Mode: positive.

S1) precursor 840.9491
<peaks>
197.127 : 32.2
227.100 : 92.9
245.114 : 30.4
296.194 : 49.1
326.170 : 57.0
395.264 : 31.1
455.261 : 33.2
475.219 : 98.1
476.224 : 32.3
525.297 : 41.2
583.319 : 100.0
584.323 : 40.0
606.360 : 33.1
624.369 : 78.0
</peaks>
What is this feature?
Not annotated. Retention time: 4.4 min.

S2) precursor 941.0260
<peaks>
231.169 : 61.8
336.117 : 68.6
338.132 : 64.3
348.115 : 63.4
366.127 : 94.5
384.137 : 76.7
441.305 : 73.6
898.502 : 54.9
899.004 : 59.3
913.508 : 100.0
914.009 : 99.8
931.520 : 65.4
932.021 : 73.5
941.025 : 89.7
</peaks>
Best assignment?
Unassigned. Retention time: 4.3 min.

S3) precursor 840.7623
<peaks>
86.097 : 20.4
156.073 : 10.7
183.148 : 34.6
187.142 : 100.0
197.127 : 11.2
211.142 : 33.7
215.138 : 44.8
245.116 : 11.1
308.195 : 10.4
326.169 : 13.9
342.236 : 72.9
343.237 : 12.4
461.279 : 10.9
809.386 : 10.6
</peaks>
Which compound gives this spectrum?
Not annotated. Retention time: 4.6 min.

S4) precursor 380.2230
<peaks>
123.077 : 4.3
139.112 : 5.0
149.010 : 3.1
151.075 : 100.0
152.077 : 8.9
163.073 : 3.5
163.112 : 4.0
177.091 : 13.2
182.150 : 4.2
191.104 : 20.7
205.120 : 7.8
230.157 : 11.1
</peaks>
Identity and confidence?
C21H34NO3S+; most likely C21H33NO3S as [M+H]+. No structure assigned. Estimated probability 0.91. Retention time: 5.6 min.
Chance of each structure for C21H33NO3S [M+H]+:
  CSCCNC(=O)C(C)CCCC1(C)CCc2cc(O)c(C)c(C)c2O1 (in silico) (0.20)
  something else (0.80)
Fragment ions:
  139.112: C9H15O+
  151.075: C9H11O2+
  177.091: C11H13O2+
  205.120: C13H17O2+
  230.157: C12H24NOS+

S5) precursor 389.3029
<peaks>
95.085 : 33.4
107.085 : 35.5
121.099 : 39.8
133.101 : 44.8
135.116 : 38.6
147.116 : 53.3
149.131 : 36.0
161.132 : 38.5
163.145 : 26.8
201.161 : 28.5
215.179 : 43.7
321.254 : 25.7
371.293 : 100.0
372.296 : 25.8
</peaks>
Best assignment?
Composition C25H41O3+; not identified further. Estimated probability 1.00. Retention time: 7.0 min.
Chance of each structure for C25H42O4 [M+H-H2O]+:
  Methyl Deoxycholate, COC(=O)CCC(C)C1CCC2C3CCC4CC(O)CCC4(C)C3CC(O)C12C (0.23)
  COC1CCC2(C)C(CCC3C2CC(O)C2(C)C(C(C)CCC(=O)O)CCC32)C1 (0.03)
  something else (0.74)
Fragment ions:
  95.085: C7H11+
  107.085: C8H11+
  133.101: C10H13+
  135.116: C10H15+
  147.116: C11H15+
  149.131: C11H17+
  161.132: C12H17+
  215.179: C16H23+
  321.254: C24H33+
  371.293: C25H39O2+

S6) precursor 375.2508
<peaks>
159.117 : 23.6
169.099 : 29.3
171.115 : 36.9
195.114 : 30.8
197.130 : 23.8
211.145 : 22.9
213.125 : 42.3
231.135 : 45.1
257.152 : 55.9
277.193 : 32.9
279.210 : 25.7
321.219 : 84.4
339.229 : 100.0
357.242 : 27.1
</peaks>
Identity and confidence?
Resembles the [M+H-H2O]+ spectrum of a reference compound (CC(C=CC(=O)O)C1CCC2C3C(O)C(O)C4CC(O)CCC4(C)C3CCC12C, m/z 389.2686); the precursor differs by -CH2. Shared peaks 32, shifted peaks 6. That gives C23H35O4+. The scaffold is a hypothesis. Retention time: 4.5 min.
Fragment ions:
  159.117: C12H15+
  169.099: C13H13+
  171.115: C13H15+
  195.114: C15H15+
  197.130: C15H17+
  213.125: C15H17O+
  231.135: C15H19O2+
  257.152: C17H21O2+
  277.193: C21H25+
  279.210: C21H27+
  321.219: C23H29O+
  339.229: C23H31O2+
  357.242: C23H33O3+

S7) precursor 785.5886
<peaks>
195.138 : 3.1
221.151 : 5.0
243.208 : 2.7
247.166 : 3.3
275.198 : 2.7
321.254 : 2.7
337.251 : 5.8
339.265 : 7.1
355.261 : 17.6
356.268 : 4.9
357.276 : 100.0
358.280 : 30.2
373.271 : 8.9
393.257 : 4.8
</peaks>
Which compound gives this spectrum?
Composition C48H81O8+; not identified further. Estimated probability 1.00. Retention time: 6.0 min.
Chance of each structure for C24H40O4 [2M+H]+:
  Deoxycholic acid, CC(CCC(=O)O)C1CCC2C3CCC4CC(O)CCC4(C)C3CC(O)C12C (0.30)
  ChenoDeoxyCholic acid, CC(CCC(=O)O)C1CCC2C3C(O)CC4CC(O)CCC4(C)C3CCC12C (0.13)
  Hyodeoxycholic acid, CC(CCC(=O)O)C1CCC2C3CC(O)C4CC(O)CCC4(C)C3CCC12C (0.05)
  CC(CCC(=O)O)C1CCC2C3CCC4CC(O)CCC4(C)C3C(O)CC12C (0.04)
  1beta,3alpha-Dihydroxy-5beta-cholan-24-oic Acid, CC(CCC(=O)O)C1CCC2C3CCC4CC(O)CC(O)C4(C)C3CCC12C (0.03)
  something else (0.45)
Fragment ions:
  337.251: C24H33O+
  339.265: C24H35O+
  355.261: C24H35O2+
  357.276: C24H37O2+
  373.271: C24H37O3+
  393.257: C30H33+

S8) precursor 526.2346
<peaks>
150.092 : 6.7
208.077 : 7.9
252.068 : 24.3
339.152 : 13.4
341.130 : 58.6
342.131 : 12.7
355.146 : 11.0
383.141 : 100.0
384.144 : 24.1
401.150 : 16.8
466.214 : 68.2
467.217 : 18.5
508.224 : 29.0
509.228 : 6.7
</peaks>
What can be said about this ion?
Best formula C29H28FN7O2 as [M+H]+; not identified further. Retention time: 6.1 min.
Fragment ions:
  208.077: C11H11FNO2+
  252.068: C13H7FN5+
  401.150: C22H18FN6O+
  466.214: C27H25FN7+
  508.224: C29H27FN7O+

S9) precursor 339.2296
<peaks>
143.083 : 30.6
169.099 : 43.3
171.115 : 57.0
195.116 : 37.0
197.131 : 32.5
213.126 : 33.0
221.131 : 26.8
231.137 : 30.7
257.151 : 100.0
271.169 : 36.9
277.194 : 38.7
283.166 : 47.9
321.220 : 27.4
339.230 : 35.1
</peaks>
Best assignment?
Composition C23H31O2+; not identified further. Estimated probability 0.93. Retention time: 4.5 min.
Fragment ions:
  171.115: C13H15+
  195.116: C15H15+
  197.131: C15H17+
  213.126: C15H17O+
  221.131: C17H17+
  231.137: C15H19O2+
  257.151: C17H21O2+
  271.169: C18H23O2+
  277.194: C21H25+
  283.166: C19H23O2+
  321.220: C23H29O+
  339.230: C23H31O2+ (precursor)

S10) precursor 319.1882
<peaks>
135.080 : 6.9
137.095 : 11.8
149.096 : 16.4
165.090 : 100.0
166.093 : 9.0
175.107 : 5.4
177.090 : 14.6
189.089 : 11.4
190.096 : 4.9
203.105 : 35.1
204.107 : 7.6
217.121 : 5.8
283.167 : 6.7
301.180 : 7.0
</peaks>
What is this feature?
C19H27O4+; most likely C19H26O4 as [M+H]+. No structure assigned. Estimated probability 0.94. Retention time: 5.2 min.
Fragment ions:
  135.080: C9H11O+
  137.095: C9H13O+
  149.096: C10H13O+
  165.090: C10H13O2+
  177.090: C11H13O2+
  189.089: C12H13O2+
  203.105: C13H15O2+
  217.121: C14H17O2+
  283.167: C19H23O2+
  301.180: C19H25O3+

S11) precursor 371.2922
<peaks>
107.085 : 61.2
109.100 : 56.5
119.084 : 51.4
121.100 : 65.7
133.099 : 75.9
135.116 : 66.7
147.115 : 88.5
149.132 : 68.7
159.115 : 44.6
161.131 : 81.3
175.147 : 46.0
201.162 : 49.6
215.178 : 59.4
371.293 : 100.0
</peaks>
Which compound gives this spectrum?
Composition C25H39O2+; not identified further. Estimated probability 1.00. Retention time: 7.0 min.
Fragment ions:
  107.085: C8H11+
  109.100: C8H13+
  119.084: C9H11+
  121.100: C9H13+
  133.099: C10H13+
  135.116: C10H15+
  147.115: C11H15+
  149.132: C11H17+
  159.115: C12H15+
  161.131: C12H17+
  175.147: C13H19+
  201.162: C15H21+
  215.178: C16H23+
  371.293: C25H39O2+ (precursor)

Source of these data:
Source: Mus musculus
MS platform: impact
Preparation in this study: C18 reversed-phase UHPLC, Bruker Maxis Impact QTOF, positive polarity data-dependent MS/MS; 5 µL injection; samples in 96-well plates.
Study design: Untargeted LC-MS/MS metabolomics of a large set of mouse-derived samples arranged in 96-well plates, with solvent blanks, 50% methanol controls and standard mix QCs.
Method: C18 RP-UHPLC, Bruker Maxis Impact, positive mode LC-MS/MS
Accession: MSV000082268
